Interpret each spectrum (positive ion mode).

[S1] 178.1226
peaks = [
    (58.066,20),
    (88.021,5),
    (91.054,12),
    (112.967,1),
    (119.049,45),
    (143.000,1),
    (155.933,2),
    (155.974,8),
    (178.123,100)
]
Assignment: Composition C11H16NO+; not identified further. (p = 1.00). It comes off at 8.1 min.
Chance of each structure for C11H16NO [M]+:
  34% (3-formylphenyl)methyl-trimethylazanium, C[N+](C)(C)Cc1cccc(C=O)c1
  27% (2-formylphenyl)methyl-trimethylazanium, C[N+](C)(C)Cc1ccccc1C=O
  16% trimethyl(phenacyl)azanium, C[N+](C)(C)CC(=O)c1ccccc1
  4% (4-formylphenyl)methyl-trimethylazanium, C[N+](C)(C)Cc1ccc(C=O)cc1
  19% not listed
Peak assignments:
  58.066 C3H8N+ (loss of C8H8O)
  91.054 C7H7+ (loss of C4H9NO)
  119.049 C8H7O+ (loss of C3H9N)
  178.123 C11H16NO+ (precursor)

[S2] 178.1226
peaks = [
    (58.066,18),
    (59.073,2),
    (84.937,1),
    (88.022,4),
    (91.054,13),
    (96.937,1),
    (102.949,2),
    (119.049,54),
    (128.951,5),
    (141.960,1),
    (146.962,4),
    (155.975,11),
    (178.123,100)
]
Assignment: Composition C11H16NO+; not identified further. (p = 1.00). It comes off at 7.6 min.
Chance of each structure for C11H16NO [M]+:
  34% (3-formylphenyl)methyl-trimethylazanium, C[N+](C)(C)Cc1cccc(C=O)c1
  27% (2-formylphenyl)methyl-trimethylazanium, C[N+](C)(C)Cc1ccccc1C=O
  16% trimethyl(phenacyl)azanium, C[N+](C)(C)CC(=O)c1ccccc1
  4% (4-formylphenyl)methyl-trimethylazanium, C[N+](C)(C)Cc1ccc(C=O)cc1
  19% not listed
Peak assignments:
  58.066 C3H8N+ (loss of C8H8O)
  91.054 C7H7+ (loss of C4H9NO)
  119.049 C8H7O+ (loss of C3H9N)
  178.123 C11H16NO+ (precursor)

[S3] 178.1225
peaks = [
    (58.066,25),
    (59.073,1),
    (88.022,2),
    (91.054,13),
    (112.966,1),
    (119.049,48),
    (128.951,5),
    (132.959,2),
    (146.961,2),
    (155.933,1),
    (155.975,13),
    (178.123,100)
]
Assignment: Composition C11H16NO+; not identified further. (p = 1.00). It comes off at 7.4 min.
Chance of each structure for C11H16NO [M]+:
  28% (2-formylphenyl)methyl-trimethylazanium, C[N+](C)(C)Cc1ccccc1C=O
  17% trimethyl(phenacyl)azanium, C[N+](C)(C)CC(=O)c1ccccc1
  11% (3-formylphenyl)methyl-trimethylazanium, C[N+](C)(C)Cc1cccc(C=O)c1
  7% (4-formylphenyl)methyl-trimethylazanium, C[N+](C)(C)Cc1ccc(C=O)cc1
  37% not listed
Peak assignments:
  58.066 C3H8N+ (loss of C8H8O)
  91.054 C7H7+ (loss of C4H9NO)
  119.049 C8H7O+ (loss of C3H9N)
  178.123 C11H16NO+ (precursor)

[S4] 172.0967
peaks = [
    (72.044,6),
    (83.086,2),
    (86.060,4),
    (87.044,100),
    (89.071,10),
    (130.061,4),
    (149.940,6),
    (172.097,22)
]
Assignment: Composition C8H14NO3+; not identified further. (p = 0.91). It comes off at 8.1 min.
Peak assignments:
  72.044 C3H6NO+ (loss of C5H8O2)
  86.060 C4H8NO+ (loss of C4H6O2)
  87.044 C4H7O2+ (loss of C4H7NO)
  172.097 C8H14NO3+ (precursor)

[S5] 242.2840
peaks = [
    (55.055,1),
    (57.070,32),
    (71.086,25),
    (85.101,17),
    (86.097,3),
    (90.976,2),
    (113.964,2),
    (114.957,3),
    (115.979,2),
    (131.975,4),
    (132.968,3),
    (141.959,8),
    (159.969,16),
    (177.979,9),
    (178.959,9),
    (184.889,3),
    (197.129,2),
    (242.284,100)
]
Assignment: Composition C16H36N+; not identified further. Class: Organonitrogen compounds. (p = 1.00). It comes off at 7.5 min.
Peak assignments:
  55.055 C4H7+ (loss of C12H29N)
  57.070 C4H9+ (loss of C12H27N)
  71.086 C5H11+ (loss of C11H25N)
  85.101 C6H13+ (loss of C10H23N)
  86.097 C5H12N+ (loss of C11H24)
  242.284 C16H36N+ (precursor)

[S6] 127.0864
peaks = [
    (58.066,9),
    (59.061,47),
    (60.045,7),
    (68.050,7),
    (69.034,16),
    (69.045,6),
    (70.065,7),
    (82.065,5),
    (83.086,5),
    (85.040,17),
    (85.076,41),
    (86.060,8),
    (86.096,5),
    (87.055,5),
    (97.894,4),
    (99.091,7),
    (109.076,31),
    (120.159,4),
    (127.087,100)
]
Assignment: Composition C6H11N2O+; not identified further. (p = 1.00). It comes off at 9.1 min.
Peak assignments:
  58.066 C3H8N+ (loss of C3H3NO)
  59.061 C2H7N2+ (loss of C4H4O)
  60.045 C2H6NO+ (loss of C4H5N)
  68.050 C4H6N+ (loss of C2H5NO)
  69.034 C4H5O+ (loss of C2H6N2)
  69.045 C3H5N2+ (loss of C3H6O)
  70.065 C4H8N+ (loss of C2H3NO)
  82.065 C5H8N+ (loss of CH3NO)
  85.040 C3H5N2O+ (loss of C3H6)
  85.076 C4H9N2+ (loss of C2H2O)
  86.060 C4H8NO+ (loss of C2H3N)
  87.055 C3H7N2O+ (loss of C3H4)
  99.091 C5H11N2+ (loss of CO)
  109.076 C6H9N2+ (loss of H2O)
  127.087 C6H11N2O+ (precursor)

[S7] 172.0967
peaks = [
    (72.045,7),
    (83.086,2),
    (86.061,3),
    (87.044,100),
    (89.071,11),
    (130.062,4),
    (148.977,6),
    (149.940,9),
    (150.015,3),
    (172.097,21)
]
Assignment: Composition C8H14NO3+; not identified further. (p = 0.91). It comes off at 7.9 min.
Peak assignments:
  72.045 C3H6NO+ (loss of C5H8O2)
  87.044 C4H7O2+ (loss of C4H7NO)
  172.097 C8H14NO3+ (precursor)

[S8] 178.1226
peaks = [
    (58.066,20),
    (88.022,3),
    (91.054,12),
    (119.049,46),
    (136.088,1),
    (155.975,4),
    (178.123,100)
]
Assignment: Composition C11H16NO+; not identified further. Class: Benzene and substituted derivatives. (p = 1.00). It comes off at 8.8 min.
Chance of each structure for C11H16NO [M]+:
  34% (3-formylphenyl)methyl-trimethylazanium, C[N+](C)(C)Cc1cccc(C=O)c1
  27% (2-formylphenyl)methyl-trimethylazanium, C[N+](C)(C)Cc1ccccc1C=O
  16% trimethyl(phenacyl)azanium, C[N+](C)(C)CC(=O)c1ccccc1
  4% (4-formylphenyl)methyl-trimethylazanium, C[N+](C)(C)Cc1ccc(C=O)cc1
  19% not listed
Peak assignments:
  58.066 C3H8N+ (loss of C8H8O)
  91.054 C7H7+ (loss of C4H9NO)
  119.049 C8H7O+ (loss of C3H9N)
  178.123 C11H16NO+ (precursor)

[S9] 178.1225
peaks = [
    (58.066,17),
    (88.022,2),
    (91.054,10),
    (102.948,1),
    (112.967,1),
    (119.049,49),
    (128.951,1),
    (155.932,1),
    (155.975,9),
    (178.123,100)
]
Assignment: Composition C11H16NO+; not identified further. (p = 1.00). It comes off at 8.3 min.
Chance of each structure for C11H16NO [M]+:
  34% (3-formylphenyl)methyl-trimethylazanium, C[N+](C)(C)Cc1cccc(C=O)c1
  27% (2-formylphenyl)methyl-trimethylazanium, C[N+](C)(C)Cc1ccccc1C=O
  16% trimethyl(phenacyl)azanium, C[N+](C)(C)CC(=O)c1ccccc1
  4% (4-formylphenyl)methyl-trimethylazanium, C[N+](C)(C)Cc1ccc(C=O)cc1
  19% not listed
Peak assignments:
  58.066 C3H8N+ (loss of C8H8O)
  91.054 C7H7+ (loss of C4H9NO)
  119.049 C8H7O+ (loss of C3H9N)
  178.123 C11H16NO+ (precursor)

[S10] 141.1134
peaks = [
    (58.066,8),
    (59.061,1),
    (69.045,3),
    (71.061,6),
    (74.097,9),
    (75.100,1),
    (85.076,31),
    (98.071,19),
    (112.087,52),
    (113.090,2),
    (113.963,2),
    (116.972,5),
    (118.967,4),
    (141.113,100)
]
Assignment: Likely formula C6H12N4 ([M+H]+, ion C6H13N4+). (p = 0.88). It comes off at 8.7 min.
Chance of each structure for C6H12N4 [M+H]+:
  30% Methenamine, C1N2CN3CN1CN(C2)C3
  8% 1,3,5,7-tetrazatricyclo[5.1.1.13,5]decane, C1N2CN1CN1CN(C1)C2
  62% not listed
Peak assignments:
  58.066 C3H8N+ (loss of C3H5N3)
  69.045 C3H5N2+ (loss of C3H8N2)
  71.061 C3H7N2+ (loss of C3H6N2)
  74.097 C4H12N+ (loss of C2HN3)
  85.076 C4H9N2+ (loss of C2H4N2)
  98.071 C4H8N3+ (loss of C2H5N)
  112.087 C5H10N3+ (loss of CH3N)
  141.113 C6H13N4+ (precursor)

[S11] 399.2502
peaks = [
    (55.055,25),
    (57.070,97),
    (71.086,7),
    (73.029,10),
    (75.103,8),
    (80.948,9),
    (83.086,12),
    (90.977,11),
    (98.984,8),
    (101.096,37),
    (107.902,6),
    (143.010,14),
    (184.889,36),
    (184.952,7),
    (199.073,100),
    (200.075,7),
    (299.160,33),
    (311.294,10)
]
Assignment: Tri(butoxyethyl)phosphate, CCCCOCCOP(=O)(OCCOCCCC)OCCOCCCC; C18H39O7P, [M+H]+. No standard was run. Class: Organic phosphoric acids and derivatives. (p = 0.94). It comes off at 8.8 min.
Chance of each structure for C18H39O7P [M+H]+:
  94% Tri(butoxyethyl)phosphate, CCCCOCCOP(=O)(OCCOCCCC)OCCOCCCC
  6% not listed
Peak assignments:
  55.055 C4H7+
  57.070 C4H9+ (piece *CCCC)
  71.086 C5H11+
  73.029 C3H5O2+
  83.086 C6H11+
  98.984 H4O4P+
  101.096 C6H13O+ (piece *CCOCCCC)
  143.010 C2H8O5P+
  199.073 C6H16O5P+

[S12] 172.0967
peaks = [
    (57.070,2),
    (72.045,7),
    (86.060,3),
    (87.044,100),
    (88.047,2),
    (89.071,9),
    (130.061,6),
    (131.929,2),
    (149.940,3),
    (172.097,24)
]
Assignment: Composition C8H14NO3+; not identified further. (p = 0.91). It comes off at 8.6 min.
Peak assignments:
  72.045 C3H6NO+ (loss of C5H8O2)
  87.044 C4H7O2+ (loss of C4H7NO)
  172.097 C8H14NO3+ (precursor)

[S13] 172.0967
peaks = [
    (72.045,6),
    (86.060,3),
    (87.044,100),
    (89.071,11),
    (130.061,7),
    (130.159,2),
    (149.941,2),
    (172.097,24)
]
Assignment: Composition C8H14NO3+; not identified further. (p = 0.91). It comes off at 8.9 min.
Peak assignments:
  72.045 C3H6NO+ (loss of C5H8O2)
  87.044 C4H7O2+ (loss of C4H7NO)
  172.097 C8H14NO3+ (precursor)

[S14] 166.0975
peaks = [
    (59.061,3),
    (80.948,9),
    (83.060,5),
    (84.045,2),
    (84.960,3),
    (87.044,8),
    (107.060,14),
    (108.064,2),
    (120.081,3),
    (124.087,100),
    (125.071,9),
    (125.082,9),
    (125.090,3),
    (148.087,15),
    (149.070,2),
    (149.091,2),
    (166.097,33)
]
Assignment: Likely formula C8H11N3O ([M+H]+, ion C8H12N3O+). (p = 0.97). It comes off at 9.2 min.
Peak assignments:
  83.060 C4H7N2+ (loss of C4H5NO)
  107.060 C6H7N2+ (loss of C2H5NO)
  124.087 C6H10N3+ (loss of C2H2O)
  125.071 C6H9N2O+ (loss of C2H3N)
  148.087 C8H10N3+ (loss of H2O)
  166.097 C8H12N3O+ (precursor)

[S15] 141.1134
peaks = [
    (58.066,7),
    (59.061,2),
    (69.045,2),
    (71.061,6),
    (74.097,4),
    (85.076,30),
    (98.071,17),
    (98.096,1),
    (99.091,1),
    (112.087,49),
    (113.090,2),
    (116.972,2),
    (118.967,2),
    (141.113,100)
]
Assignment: [M+H]+, C6H12N4, C1N2CN3CN1CN(C2)C3, Methenamine [level 2] Regioisomers cannot be ruled out by MS2. Belongs to Organoheterocyclic compounds > Triazinanes. It comes off at 9.2 min.
Peak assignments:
  58.066 C3H8N+ (loss of C3H5N3)
  71.061 C3H7N2+ (loss of C3H6N2)
  85.076 C4H9N2+ (loss of C2H4N2)
  98.071 C4H8N3+ (loss of C2H5N)
  112.087 C5H10N3+ (loss of CH3N)
  141.113 C6H13N4+ (precursor)

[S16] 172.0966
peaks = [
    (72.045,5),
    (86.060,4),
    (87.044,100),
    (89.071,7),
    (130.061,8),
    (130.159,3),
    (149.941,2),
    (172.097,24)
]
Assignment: Composition C8H14NO3+; not identified further. (p = 0.91). It comes off at 9.1 min.
Peak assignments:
  72.045 C3H6NO+ (loss of C5H8O2)
  86.060 C4H8NO+ (loss of C4H6O2)
  87.044 C4H7O2+ (loss of C4H7NO)
  172.097 C8H14NO3+ (precursor)

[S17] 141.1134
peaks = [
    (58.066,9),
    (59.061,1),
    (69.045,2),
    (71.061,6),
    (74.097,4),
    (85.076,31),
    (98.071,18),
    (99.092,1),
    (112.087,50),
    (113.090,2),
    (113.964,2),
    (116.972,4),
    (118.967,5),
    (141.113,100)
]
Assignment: Methenamine, C6H12N4, [M+H]+, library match (level 2). SMILES C1N2CN3CN1CN(C2)C3 No standard was run, so an isomer is possible. Compound class: Organoheterocyclic compounds / Triazinanes. It comes off at 8.9 min.
Peak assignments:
  58.066 C3H8N+ (loss of C3H5N3)
  71.061 C3H7N2+ (loss of C3H6N2)
  85.076 C4H9N2+ (loss of C2H4N2)
  98.071 C4H8N3+ (loss of C2H5N)
  112.087 C5H10N3+ (loss of CH3N)
  141.113 C6H13N4+ (precursor)

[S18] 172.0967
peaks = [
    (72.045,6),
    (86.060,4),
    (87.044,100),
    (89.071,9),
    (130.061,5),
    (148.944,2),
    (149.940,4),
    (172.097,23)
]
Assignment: Composition C8H14NO3+; not identified further. (p = 0.91). It comes off at 8.2 min.
Peak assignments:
  72.045 C3H6NO+ (loss of C5H8O2)
  87.044 C4H7O2+ (loss of C4H7NO)
  172.097 C8H14NO3+ (precursor)

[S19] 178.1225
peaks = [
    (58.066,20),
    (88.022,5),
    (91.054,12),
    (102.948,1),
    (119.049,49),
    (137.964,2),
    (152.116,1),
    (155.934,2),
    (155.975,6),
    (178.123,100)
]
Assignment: Composition C11H16NO+; not identified further. (p = 1.00). It comes off at 8.5 min.
Chance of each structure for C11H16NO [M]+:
  34% (3-formylphenyl)methyl-trimethylazanium, C[N+](C)(C)Cc1cccc(C=O)c1
  27% (2-formylphenyl)methyl-trimethylazanium, C[N+](C)(C)Cc1ccccc1C=O
  16% trimethyl(phenacyl)azanium, C[N+](C)(C)CC(=O)c1ccccc1
  4% (4-formylphenyl)methyl-trimethylazanium, C[N+](C)(C)Cc1ccc(C=O)cc1
  19% not listed
Peak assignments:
  58.066 C3H8N+ (loss of C8H8O)
  91.054 C7H7+ (loss of C4H9NO)
  119.049 C8H7O+ (loss of C3H9N)
  178.123 C11H16NO+ (precursor)

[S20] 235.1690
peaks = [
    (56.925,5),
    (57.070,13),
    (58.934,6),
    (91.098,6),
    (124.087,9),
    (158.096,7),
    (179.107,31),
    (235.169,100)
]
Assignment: Likely formula C15H22O2 ([M+H]+, ion C15H23O2+). (p = 0.95). It comes off at 8.5 min.
Chance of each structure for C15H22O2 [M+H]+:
  36% 3,5-Ditert-butyl-4-hydroxybenzaldehyde, CC(C)(C)c1cc(C=O)cc(C(C)(C)C)c1O
  8% 3,5-Di-tert-butylsalicylaldehyde, CC(C)(C)c1cc(C=O)c(O)c(C(C)(C)C)c1
  56% not listed
Peak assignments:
  57.070 C4H9+ (loss of C11H14O2)
  179.107 C11H15O2+ (loss of C4H8)
  235.169 C15H23O2+ (precursor)

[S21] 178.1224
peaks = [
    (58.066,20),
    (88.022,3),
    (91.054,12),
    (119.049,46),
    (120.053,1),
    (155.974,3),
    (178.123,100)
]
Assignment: Composition C11H16NO+; not identified further. Class: Benzene and substituted derivatives. (p = 1.00). It comes off at 9.0 min.
Chance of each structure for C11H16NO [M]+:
  34% (3-formylphenyl)methyl-trimethylazanium, C[N+](C)(C)Cc1cccc(C=O)c1
  27% (2-formylphenyl)methyl-trimethylazanium, C[N+](C)(C)Cc1ccccc1C=O
  16% trimethyl(phenacyl)azanium, C[N+](C)(C)CC(=O)c1ccccc1
  4% (4-formylphenyl)methyl-trimethylazanium, C[N+](C)(C)Cc1ccc(C=O)cc1
  19% not listed
Peak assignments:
  58.066 C3H8N+ (loss of C8H8O)
  91.054 C7H7+ (loss of C4H9NO)
  119.049 C8H7O+ (loss of C3H9N)
  178.123 C11H16NO+ (precursor)

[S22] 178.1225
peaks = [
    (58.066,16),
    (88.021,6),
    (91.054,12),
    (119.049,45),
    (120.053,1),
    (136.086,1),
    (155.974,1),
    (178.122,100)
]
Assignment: Composition C11H16NO+; not identified further. Class: Benzene and substituted derivatives. (p = 1.00). It comes off at 9.2 min.
Chance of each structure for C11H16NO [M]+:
  34% (3-formylphenyl)methyl-trimethylazanium, C[N+](C)(C)Cc1cccc(C=O)c1
  27% (2-formylphenyl)methyl-trimethylazanium, C[N+](C)(C)Cc1ccccc1C=O
  16% trimethyl(phenacyl)azanium, C[N+](C)(C)CC(=O)c1ccccc1
  4% (4-formylphenyl)methyl-trimethylazanium, C[N+](C)(C)Cc1ccc(C=O)cc1
  19% not listed
Peak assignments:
  58.066 C3H8N+ (loss of C8H8O)
  91.054 C7H7+ (loss of C4H9NO)
  119.049 C8H7O+ (loss of C3H9N)
  178.122 C11H16NO+ (precursor)

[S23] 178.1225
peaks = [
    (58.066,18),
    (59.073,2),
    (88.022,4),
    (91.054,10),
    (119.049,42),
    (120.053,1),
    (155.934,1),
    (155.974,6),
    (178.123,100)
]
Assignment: Composition C11H16NO+; not identified further. Class: Benzene and substituted derivatives. (p = 1.00). It comes off at 8.7 min.
Chance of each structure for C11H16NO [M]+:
  34% (3-formylphenyl)methyl-trimethylazanium, C[N+](C)(C)Cc1cccc(C=O)c1
  27% (2-formylphenyl)methyl-trimethylazanium, C[N+](C)(C)Cc1ccccc1C=O
  16% trimethyl(phenacyl)azanium, C[N+](C)(C)CC(=O)c1ccccc1
  4% (4-formylphenyl)methyl-trimethylazanium, C[N+](C)(C)Cc1ccc(C=O)cc1
  19% not listed
Peak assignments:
  58.066 C3H8N+ (loss of C8H8O)
  91.054 C7H7+ (loss of C4H9NO)
  119.049 C8H7O+ (loss of C3H9N)
  178.123 C11H16NO+ (precursor)

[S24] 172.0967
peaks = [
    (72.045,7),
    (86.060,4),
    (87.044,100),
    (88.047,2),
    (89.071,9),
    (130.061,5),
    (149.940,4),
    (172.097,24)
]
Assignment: Composition C8H14NO3+; not identified further. (p = 0.91). It comes off at 8.4 min.
Peak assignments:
  72.045 C3H6NO+ (loss of C5H8O2)
  86.060 C4H8NO+ (loss of C4H6O2)
  87.044 C4H7O2+ (loss of C4H7NO)
  172.097 C8H14NO3+ (precursor)

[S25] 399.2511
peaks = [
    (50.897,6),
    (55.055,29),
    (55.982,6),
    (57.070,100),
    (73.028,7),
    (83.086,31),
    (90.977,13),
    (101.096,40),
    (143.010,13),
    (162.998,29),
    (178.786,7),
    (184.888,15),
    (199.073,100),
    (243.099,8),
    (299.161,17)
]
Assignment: Tri(butoxyethyl)phosphate, CCCCOCCOP(=O)(OCCOCCCC)OCCOCCCC; C18H39O7P, [M+H]+. No standard was run. Class: Organic phosphoric acids and derivatives. (p = 0.94). It comes off at 9.3 min.
Chance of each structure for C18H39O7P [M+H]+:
  94% Tri(butoxyethyl)phosphate, CCCCOCCOP(=O)(OCCOCCCC)OCCOCCCC
  6% not listed
Peak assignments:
  55.055 C4H7+
  57.070 C4H9+ (piece *CCCC)
  73.028 C3H5O2+
  83.086 C6H11+
  101.096 C6H13O+ (piece *CCOCCCC)
  143.010 C2H8O5P+
  199.073 C6H16O5P+
  243.099 C8H20O6P+ (loss of C10H20O)
  299.161 C12H28O6P+ (piece *OP(=O)(OCCOCCCC)OCCOCCCC)

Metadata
Species: Mus musculus
Acquired on: Q Exactive
Study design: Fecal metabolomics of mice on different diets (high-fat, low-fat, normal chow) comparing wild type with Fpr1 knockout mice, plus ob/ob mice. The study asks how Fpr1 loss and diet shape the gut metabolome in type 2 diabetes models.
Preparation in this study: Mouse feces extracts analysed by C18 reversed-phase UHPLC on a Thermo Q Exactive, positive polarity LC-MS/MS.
Genotype: Fpr1 knockout
Medium: high-fat diet
Material: feces
Data set: SEED - Fpr1
